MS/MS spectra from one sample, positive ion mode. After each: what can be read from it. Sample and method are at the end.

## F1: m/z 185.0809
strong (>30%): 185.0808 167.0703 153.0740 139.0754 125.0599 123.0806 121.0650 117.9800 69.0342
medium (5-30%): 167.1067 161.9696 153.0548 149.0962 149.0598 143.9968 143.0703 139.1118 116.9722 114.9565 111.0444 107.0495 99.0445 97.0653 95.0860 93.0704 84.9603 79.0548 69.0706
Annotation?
Likely formula C9H12O4 ([M+H]+, ion C9H13O4+). Confidence 0.75. Eluted at 211 s.
Peaks: 185.0808 C9H13O4+ precursor; 167.0703 C9H11O3+ (loss of H2O); 153.0548 C8H9O3+ (loss of CH4O); 149.0598 C9H9O2+ (loss of 2 H2O); 143.0703 C7H11O3+ (loss of C2H2O); 139.0754 C8H11O2+ (loss of CH2O2); 125.0599 C7H9O2+ (loss of C2H4O2); 123.0806 C8H11O+ (loss of CH2O3); 121.0650 C8H9O+ (loss of CH2O2 + H2O); 111.0444 C6H7O2+ (loss of C3H6O2); 107.0495 C7H7O+ (loss of C2H6O3); 99.0445 C5H7O2+ (loss of C4H6O2); 97.0653 C6H9O+ (loss of C3H4O3); 95.0860 C7H11+ (loss of C2H2O4); 93.0704 C7H9+ (loss of C2H4O4); 79.0548 C6H7+ (loss of C3H6O4); 69.0706 C5H9+ (loss of C4H4O4); 69.0342 C4H5O+ (loss of C5H8O3)

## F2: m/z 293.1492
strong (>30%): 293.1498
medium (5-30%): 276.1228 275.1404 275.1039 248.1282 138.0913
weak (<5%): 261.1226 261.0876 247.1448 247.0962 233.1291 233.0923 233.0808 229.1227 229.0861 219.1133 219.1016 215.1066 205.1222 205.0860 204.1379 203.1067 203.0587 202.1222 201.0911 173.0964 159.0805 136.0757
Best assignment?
Composition C15H21N2O4+; not identified further. Confidence 0.98. Eluted at 211 s.
Peaks: 293.1498 C15H21N2O4+ precursor; 276.1228 C15H18NO4+ (loss of NH3); 275.1404 C15H19N2O3+ (loss of H2O); 248.1282 C14H18NO3+ (loss of CH3NO); 247.1448 C14H19N2O2+ (loss of CH2O2); 247.0962 C14H15O4+ (loss of CH6N2); 233.1291 C13H17N2O2+ (loss of C2H4O2); 233.0923 C12H13N2O3+ (loss of C3H8O); 233.0808 C13H13O4+ (loss of C2H8N2); 229.0861 C14H13O3+ (loss of CH8N2O); 219.1133 C12H15N2O2+ (loss of C3H6O2); 219.1016 C13H15O3+ (loss of C2H6N2O); 215.1066 C14H15O2+ (loss of CH6N2O2); 205.1222 C13H17O2+ (loss of C2H4N2O2); 205.0860 C12H13O3+ (loss of C3H8N2O); 204.1379 C13H18NO+ (loss of C2H3NO3); 203.1067 C13H15O2+ (loss of C2H6N2O2); 203.0587 C11H9NO3+•; 202.1222 C13H16NO+ (loss of C2H5NO3); 201.0911 C13H13O2+ (loss of C2H8N2O2); 173.0964 C12H13O+ (loss of C3H8N2O3); 159.0805 C11H11O+ (loss of C4H10N2O3); 138.0913 C8H12NO+ (loss of C7H9NO3); 136.0757 C8H10NO+ (loss of C7H11NO3)

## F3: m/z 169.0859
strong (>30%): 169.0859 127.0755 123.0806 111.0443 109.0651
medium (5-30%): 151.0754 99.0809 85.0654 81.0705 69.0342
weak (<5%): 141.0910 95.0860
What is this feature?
Composition C9H13O3+; not identified further. Confidence 1.00. Eluted at 211 s.
Peaks: 169.0859 C9H13O3+ precursor; 151.0754 C9H11O2+ (loss of H2O); 127.0755 C7H11O2+ (loss of C2H2O); 123.0806 C8H11O+ (loss of CH2O2); 111.0443 C6H7O2+ (loss of C3H6O); 109.0651 C7H9O+ (loss of C2H4O2); 99.0809 C6H11O+ (loss of C3H2O2); 85.0654 C5H9O+ (loss of C4H4O2); 81.0705 C6H9+ (loss of C3H4O3); 69.0342 C4H5O+ (loss of C5H8O2)

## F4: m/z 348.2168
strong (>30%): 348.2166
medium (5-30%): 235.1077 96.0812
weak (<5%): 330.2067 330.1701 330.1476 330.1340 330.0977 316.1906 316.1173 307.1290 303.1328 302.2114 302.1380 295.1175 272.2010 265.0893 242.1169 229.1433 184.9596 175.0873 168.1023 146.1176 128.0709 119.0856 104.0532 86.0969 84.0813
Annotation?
Composition C20H30NO4+; not identified further. Confidence 0.98. Eluted at 212 s.
Peaks: 348.2166 C20H30NO4+ precursor; 330.2067 C20H28NO3+ (loss of H2O); 316.1906 C19H26NO3+ (loss of CH4O); 302.2114 C19H28NO2+ (loss of CH2O2); 272.2010 C18H26NO+ (loss of C2H4O3); 229.1433 C12H21O4+ (loss of C8H9N); 168.1023 C9H14NO2+ (loss of C11H16O2); 146.1176 C7H16NO2+; 96.0812 C6H10N+; 86.0969 C5H12N+; 84.0813 C5H10N+

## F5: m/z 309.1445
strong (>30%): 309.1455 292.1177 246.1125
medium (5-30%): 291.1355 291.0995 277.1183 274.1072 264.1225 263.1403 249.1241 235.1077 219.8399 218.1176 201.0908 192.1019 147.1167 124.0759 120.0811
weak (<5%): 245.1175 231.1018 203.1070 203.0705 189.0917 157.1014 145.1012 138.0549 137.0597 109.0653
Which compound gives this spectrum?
Composition C15H21N2O5+; not identified further. Confidence 0.99. Eluted at 213 s.
Peaks: 309.1455 C15H21N2O5+ precursor; 292.1177 C15H18NO5+ (loss of NH3); 277.1183 C14H17N2O4+ (loss of CH4O); 274.1072 C15H16NO4+ (loss of H2O + NH3); 264.1225 C14H18NO4+ (loss of CH3NO); 263.1403 C14H19N2O3+ (loss of CH2O2); 249.1241 C13H17N2O3+ (loss of C2H4O2); 246.1125 C14H16NO3+ (loss of CH5NO2); 235.1077 C12H15N2O3+ (loss of C3H6O2); 231.1018 C14H15O3+ (loss of CH6N2O2); 218.1176 C13H16NO2+ (loss of C2H5NO3); 203.1070 C13H15O2+ (loss of C2H6N2O3); 203.0705 C12H11O3+ (loss of C3H10N2O2); 201.0908 C13H13O2+ (loss of C2H8N2O3); 192.1019 C11H14NO2+ (loss of C4H7NO3); 189.0917 C12H13O2+ (loss of C3H8N2O3); 157.1014 C12H13+ (loss of C3H8N2O5); 147.1167 C11H15+ (loss of C4H6N2O5); 145.1012 C11H13+ (loss of C4H8N2O5); 138.0549 C7H8NO2+ (loss of C8H13NO3); 137.0597 C8H9O2+ (loss of C7H12N2O3); 124.0759 C7H10NO+ (loss of C8H11NO4); 120.0811 C8H10N+ (loss of C7H11NO5); 109.0653 C7H9O+

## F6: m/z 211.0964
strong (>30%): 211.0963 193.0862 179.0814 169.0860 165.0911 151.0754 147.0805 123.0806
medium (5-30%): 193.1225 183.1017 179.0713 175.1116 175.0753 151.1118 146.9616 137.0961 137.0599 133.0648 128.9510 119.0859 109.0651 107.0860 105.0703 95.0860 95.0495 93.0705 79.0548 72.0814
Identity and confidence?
Likely formula C11H14O4 ([M+H]+, ion C11H15O4+). Confidence 0.78. Eluted at 214 s.
Peaks: 211.0963 C11H15O4+ precursor; 193.0862 C11H13O3+ (loss of H2O); 183.1017 C10H15O3+ (loss of CO); 179.0713 C10H11O3+ (loss of CH4O); 175.0753 C11H11O2+ (loss of 2 H2O); 169.0860 C9H13O3+ (loss of C2H2O); 165.0911 C10H13O2+ (loss of CH2O2); 151.0754 C9H11O2+ (loss of C2H4O2); 147.0805 C10H11O+ (loss of CH2O2 + H2O); 137.0961 C9H13O+ (loss of C2H2O3); 137.0599 C8H9O2+ (loss of C3H6O2); 133.0648 C9H9O+ (loss of C2H6O3); 123.0806 C8H11O+ (loss of C3H4O3); 119.0859 C9H11+ (loss of C2H4O4); 109.0651 C7H9O+ (loss of C4H6O3); 107.0860 C8H11+ (loss of C3H4O4); 105.0703 C8H9+ (loss of C3H6O4); 95.0860 C7H11+ (loss of C4H4O4); 95.0495 C6H7O+ (loss of C5H8O3); 93.0705 C7H9+ (loss of C4H6O4); 79.0548 C6H7+ (loss of C5H8O4)

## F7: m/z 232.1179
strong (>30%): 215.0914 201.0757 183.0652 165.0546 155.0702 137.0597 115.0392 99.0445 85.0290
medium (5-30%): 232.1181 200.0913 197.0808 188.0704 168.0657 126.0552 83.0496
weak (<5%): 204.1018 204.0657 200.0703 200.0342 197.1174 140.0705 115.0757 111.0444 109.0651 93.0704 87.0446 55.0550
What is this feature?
Likely formula C10H14O5 ([M+NH4]+, ion C10H18NO5+). Confidence 0.96. Eluted at 215 s.
Peaks: 232.1181 C10H18NO5+ precursor; 215.0914 C10H15O5+ (loss of NH3); 201.0757 C9H13O5+ (loss of CH5N); 200.0913 C9H14NO4+ (loss of CH4O); 197.0808 C10H13O4+ (loss of H2O + NH3); 183.0652 C9H11O4+ (loss of CH7NO); 168.0657 C8H10NO3+ (loss of C2H8O2); 165.0546 C9H9O3+ (loss of CH9NO2); 155.0702 C8H11O3+ (loss of C2H7NO2); 137.0597 C8H9O2+ (loss of C2H9NO3); 115.0392 C5H7O3+ (loss of C5H11NO2); 99.0445 C5H7O2+ (loss of C5H11NO3); 85.0290 C4H5O2+ (loss of C6H13NO3); 83.0496 C5H7O+ (loss of C5H11NO4); 55.0550 C4H7+ (loss of C6H11NO5)

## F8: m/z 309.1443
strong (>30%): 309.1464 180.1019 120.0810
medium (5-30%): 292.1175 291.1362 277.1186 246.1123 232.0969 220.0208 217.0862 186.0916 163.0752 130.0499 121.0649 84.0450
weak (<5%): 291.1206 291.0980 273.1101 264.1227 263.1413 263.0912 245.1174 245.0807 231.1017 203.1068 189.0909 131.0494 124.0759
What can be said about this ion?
Composition C15H21N2O5+; not identified further. Likely class: Carboxylic acids and derivatives. Confidence 1.00. Eluted at 219 s.
Peaks: 309.1464 C15H21N2O5+ precursor; 292.1175 C15H18NO5+ (loss of NH3); 277.1186 C14H17N2O4+ (loss of CH4O); 264.1227 C14H18NO4+ (loss of CH3NO); 263.0912 C14H15O5+ (loss of CH6N2); 246.1123 C14H16NO3+ (loss of CH5NO2); 232.0969 C13H14NO3+ (loss of C2H7NO2); 217.0862 C13H13O3+ (loss of C2H8N2O2); 203.1068 C13H15O2+ (loss of C2H6N2O3); 189.0909 C12H13O2+ (loss of C3H8N2O3); 186.0916 C12H12NO+ (loss of C3H9NO4); 180.1019 C10H14NO2+ (loss of C5H7NO3); 163.0752 C10H11O2+ (loss of C5H10N2O3); 130.0499 C5H8NO3+ (loss of C10H13NO2); 124.0759 C7H10NO+ (loss of C8H11NO4); 121.0649 C8H9O+ (loss of C7H12N2O4); 120.0810 C8H10N+ (loss of C7H11NO5); 84.0450 C4H6NO+

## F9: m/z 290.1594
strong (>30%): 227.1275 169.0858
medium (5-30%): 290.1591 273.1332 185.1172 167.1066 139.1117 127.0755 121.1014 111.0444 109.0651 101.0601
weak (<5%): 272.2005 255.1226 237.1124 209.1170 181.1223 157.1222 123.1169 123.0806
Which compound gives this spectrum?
Composition C13H24NO6+; not identified further. Confidence 0.99. Eluted at 222 s.
Peaks: 290.1591 C13H24NO6+ precursor; 273.1332 C13H21O6+ (loss of NH3); 255.1226 C13H19O5+ (loss of H2O + NH3); 227.1275 C12H19O4+ (loss of CH5NO2); 185.1172 C10H17O3+ (loss of C3H7NO3); 169.0858 C9H13O3+ (loss of C4H11NO3); 167.1066 C10H15O2+ (loss of C3H9NO4); 157.1222 C9H17O2+ (loss of C4H7NO4); 139.1117 C9H15O+ (loss of C4H9NO5); 127.0755 C7H11O2+ (loss of C6H13NO4); 123.0806 C8H11O+ (loss of C5H13NO5); 121.1014 C9H13+ (loss of C4H11NO6); 111.0444 C6H7O2+ (loss of C7H17NO4); 109.0651 C7H9O+ (loss of C6H15NO5); 101.0601 C5H9O2+ (loss of C8H15NO4)

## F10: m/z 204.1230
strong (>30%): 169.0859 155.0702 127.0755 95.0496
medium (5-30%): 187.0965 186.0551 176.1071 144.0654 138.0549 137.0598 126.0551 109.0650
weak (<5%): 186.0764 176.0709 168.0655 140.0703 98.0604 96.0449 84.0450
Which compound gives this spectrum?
Composition C9H18NO4+; not identified further. Confidence 0.98. Eluted at 223 s.
Peaks: 187.0965 C9H15O4+ (loss of NH3); 169.0859 C9H13O3+ (loss of H2O + NH3); 155.0702 C8H11O3+ (loss of CH7NO); 137.0598 C8H9O2+ (loss of CH9NO2); 127.0755 C7H11O2+ (loss of C2H7NO2); 109.0650 C7H9O+ (loss of C2H9NO3); 95.0496 C6H7O+ (loss of C3H11NO3)

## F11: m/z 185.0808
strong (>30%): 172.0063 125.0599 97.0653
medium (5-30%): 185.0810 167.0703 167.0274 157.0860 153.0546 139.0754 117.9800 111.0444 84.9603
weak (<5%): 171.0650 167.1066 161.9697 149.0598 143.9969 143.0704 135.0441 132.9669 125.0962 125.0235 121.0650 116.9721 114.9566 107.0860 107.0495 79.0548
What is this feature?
Composition C9H13O4+; not identified further. Confidence 1.00. Eluted at 226 s.
Peaks: 185.0810 C9H13O4+ precursor; 167.0703 C9H11O3+ (loss of H2O); 157.0860 C8H13O3+ (loss of CO); 153.0546 C8H9O3+ (loss of CH4O); 139.0754 C8H11O2+ (loss of CH2O2); 135.0441 C8H7O2+ (loss of CH6O2); 125.0599 C7H9O2+ (loss of C2H4O2); 111.0444 C6H7O2+ (loss of C3H6O2); 107.0495 C7H7O+ (loss of C2H6O3); 97.0653 C6H9O+ (loss of C3H4O3); 79.0548 C6H7+ (loss of C3H6O4)

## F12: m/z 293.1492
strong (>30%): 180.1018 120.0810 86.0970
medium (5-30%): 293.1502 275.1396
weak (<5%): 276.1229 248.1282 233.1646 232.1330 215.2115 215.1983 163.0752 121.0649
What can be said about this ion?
Likely formula C15H20N2O4 ([M+H]+, ion C15H21N2O4+). Likely class: Carboxylic acids and derivatives. Confidence 0.82. Eluted at 227 s.
Peaks: 293.1502 C15H21N2O4+ precursor; 276.1229 C15H18NO4+ (loss of NH3); 275.1396 C15H19N2O3+ (loss of H2O); 180.1018 C10H14NO2+ (loss of C5H7NO2); 120.0810 C8H10N+ (loss of C7H11NO4); 86.0970 C5H12N+

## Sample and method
Source given for the study: environmental samples
Study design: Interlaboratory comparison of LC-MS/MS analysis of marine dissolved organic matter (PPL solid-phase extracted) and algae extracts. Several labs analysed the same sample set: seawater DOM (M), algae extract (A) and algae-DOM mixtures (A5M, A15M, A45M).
Material: algae extract 5% in marine DOM
Extract: PPL solid-phase extraction
Method: laboratory 8
Project: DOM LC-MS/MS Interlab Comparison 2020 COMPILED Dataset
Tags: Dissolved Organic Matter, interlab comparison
